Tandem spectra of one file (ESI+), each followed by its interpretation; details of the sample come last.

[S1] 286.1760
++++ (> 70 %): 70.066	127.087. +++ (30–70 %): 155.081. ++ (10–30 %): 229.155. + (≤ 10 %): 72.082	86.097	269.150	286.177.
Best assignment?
Likely formula C13H23N3O4 ([M+H]+, ion C13H24N3O4+). (p = 0.99). Retention time: 7.2 min.
Peak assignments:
- m/z 70.066 C4H8N+
- m/z 86.097 C5H12N+
- m/z 127.087 C6H11N2O+
- m/z 155.081 C7H11N2O2+
- m/z 229.155 C11H21N2O3+ (loss of C2H3NO)
- m/z 286.177 precursor
Ranked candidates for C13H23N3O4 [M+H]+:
- Gly-Pro-Ile, CCC(C)C(NC(=O)C1CCCN1C(=O)CN)C(=O)O (16%)
- Gly-Pro-Leu, CC(C)CC(NC(=O)C1CCCN1C(=O)CN)C(=O)O (10%)
- something else (74%)

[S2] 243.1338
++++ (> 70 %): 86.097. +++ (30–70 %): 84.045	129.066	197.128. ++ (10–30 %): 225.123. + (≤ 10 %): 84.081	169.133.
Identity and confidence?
Likely formula C11H18N2O4 ([M+H]+, ion C11H19N2O4+). (p = 0.84). Retention time: 8.1 min.
Peak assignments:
- m/z 84.045 C4H6NO+
- m/z 86.097 C5H12N+
- m/z 129.066 C5H9N2O2+
- m/z 169.133 C9H17N2O+ (loss of C2H2O3)
- m/z 197.128 C10H17N2O2+ (loss of CH2O2)
- m/z 225.123 C11H17N2O3+ (loss of H2O)
Ranked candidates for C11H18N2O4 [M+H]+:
- 3-(5-butan-2-yl-3,6-dioxopiperazin-2-yl)propanoic acid, CCC(C)C1NC(=O)C(CCC(=O)O)NC1=O (4%)
- PyroglutamylIsoleucine, CCC(C)C(NC(=O)C1CCC(=O)N1)C(=O)O (4%)
- Pyroglutamylleucine, CC(C)CC(NC(=O)C1CCC(=O)N1)C(=O)O (4%)
- something else (88%)

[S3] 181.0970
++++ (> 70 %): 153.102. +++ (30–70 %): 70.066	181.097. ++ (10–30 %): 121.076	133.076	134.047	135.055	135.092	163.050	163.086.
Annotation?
Composition C9H13N2O2+; not identified further. (p = 0.97). Retention time: 7.9 min.
Peak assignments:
- m/z 70.066 C4H8N+
- m/z 121.076 C7H9N2+ (loss of C2H4O2)
- m/z 133.076 C8H9N2+ (loss of CH4O2)
- m/z 134.047 C7H6N2O+•
- m/z 135.055 C7H7N2O+ (loss of C2H6O)
- m/z 135.092 C8H11N2+ (loss of CH2O2)
- m/z 153.102 C8H13N2O+ (loss of CO)
- m/z 163.086 C9H11N2O+ (loss of H2O)
- m/z 181.097 precursor

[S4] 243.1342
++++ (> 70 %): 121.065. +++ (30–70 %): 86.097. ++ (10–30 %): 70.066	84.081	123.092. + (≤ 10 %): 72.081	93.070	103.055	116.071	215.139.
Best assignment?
Composition C11H19N2O4+; not identified further. (p = 0.96). Retention time: 7.6 min.
Peak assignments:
- m/z 70.066 C4H8N+
- m/z 72.081 C4H10N+
- m/z 84.081 C5H10N+
- m/z 86.097 C5H12N+
- m/z 93.070 C7H9+
- m/z 103.055 C8H7+
- m/z 116.071 C5H10NO2+
- m/z 121.065 C8H9O+
- m/z 123.092 C7H11N2+
- m/z 215.139 C10H19N2O3+ (loss of CO)

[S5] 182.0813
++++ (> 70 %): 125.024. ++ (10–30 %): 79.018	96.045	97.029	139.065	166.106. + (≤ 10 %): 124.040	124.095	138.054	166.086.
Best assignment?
Likely formula C9H11NO3 ([M+H]+, ion C9H12NO3+). (p = 0.92). Retention time: 7.7 min.
Peak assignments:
- m/z 79.018 C5H3O+
- m/z 96.045 C5H6NO+ (loss of C4H6O2)
- m/z 97.029 C5H5O2+ (loss of C4H7NO)
- m/z 124.040 C6H6NO2+ (loss of C3H6O)
- m/z 125.024 C6H5O3+ (loss of C3H7N)
- m/z 138.054 C7H8NO2+ (loss of C2H4O)
Ranked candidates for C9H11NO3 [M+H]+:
- 5-[(cyclopropylamino)methyl]furan-2-carboxylic acid, O=C(O)c1ccc(CNC2CC2)o1 (7%)
- 5-[(prop-2-enylamino)methyl]furan-2-carboxylic acid, C=CCNCc1ccc(C(=O)O)o1 (6%)
- something else (87%)

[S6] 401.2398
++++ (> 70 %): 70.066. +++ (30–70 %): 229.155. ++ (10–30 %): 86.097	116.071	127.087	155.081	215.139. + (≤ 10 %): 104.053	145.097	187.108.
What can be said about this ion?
Likely formula C18H32N4O6 ([M+H]+, ion C18H33N4O6+). (p = 0.93). Retention time: 7.6 min.
Peak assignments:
- m/z 70.066 C4H8N+
- m/z 86.097 C5H12N+
- m/z 116.071 C5H10NO2+
- m/z 127.087 C6H11N2O+
- m/z 145.097 C6H13N2O2+
- m/z 155.081 C7H11N2O2+
- m/z 187.108 C8H15N2O3+
- m/z 215.139 C10H19N2O3+
- m/z 229.155 C11H21N2O3+

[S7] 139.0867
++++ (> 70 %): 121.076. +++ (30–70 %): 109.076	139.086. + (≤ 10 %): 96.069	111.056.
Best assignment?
Likely formula C7H10N2O ([M+H]+, ion C7H11N2O+). (p = 0.93). Retention time: 7.5 min.
Peak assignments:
- m/z 109.076 C6H9N2+ (loss of CH2O)
- m/z 121.076 C7H9N2+ (loss of H2O)
- m/z 139.086 precursor
Ranked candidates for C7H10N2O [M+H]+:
- 2-(3-methylpyrazin-2-yl)ethanol, Cc1nccnc1CCO (30%)
- 2-(6-methylpyrazin-2-yl)ethanol, Cc1cncc(CCO)n1 (21%)
- 2-(5-methylpyrazin-2-yl)ethanol, Cc1cnc(CCO)cn1 (5%)
- 3-(2-methyl-1H-imidazol-5-yl)prop-2-en-1-ol, Cc1ncc(C=CCO)[nH]1 (3%)
- something else (41%)

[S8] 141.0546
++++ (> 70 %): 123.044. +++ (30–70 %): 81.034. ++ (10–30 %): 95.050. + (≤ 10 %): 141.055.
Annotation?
Likely formula C7H8O3 ([M+H]+, ion C7H9O3+). (p = 0.95). Retention time: 7.7 min.
Peak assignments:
- m/z 81.034 C5H5O+ (loss of C2H4O2)
- m/z 95.050 C6H7O+ (loss of CH2O2)
- m/z 123.044 C7H7O2+ (loss of H2O)
- m/z 141.055 precursor

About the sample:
Source: Streptomyces sp. 11-1-2
Acquired on: Q Exactive
Medium: yeast extract-malt extract-starch agar
Time: 14 days
Strain: 11-1-2
Material: agar culture ethyl acetate extract
Genotype: wild type
Dataset: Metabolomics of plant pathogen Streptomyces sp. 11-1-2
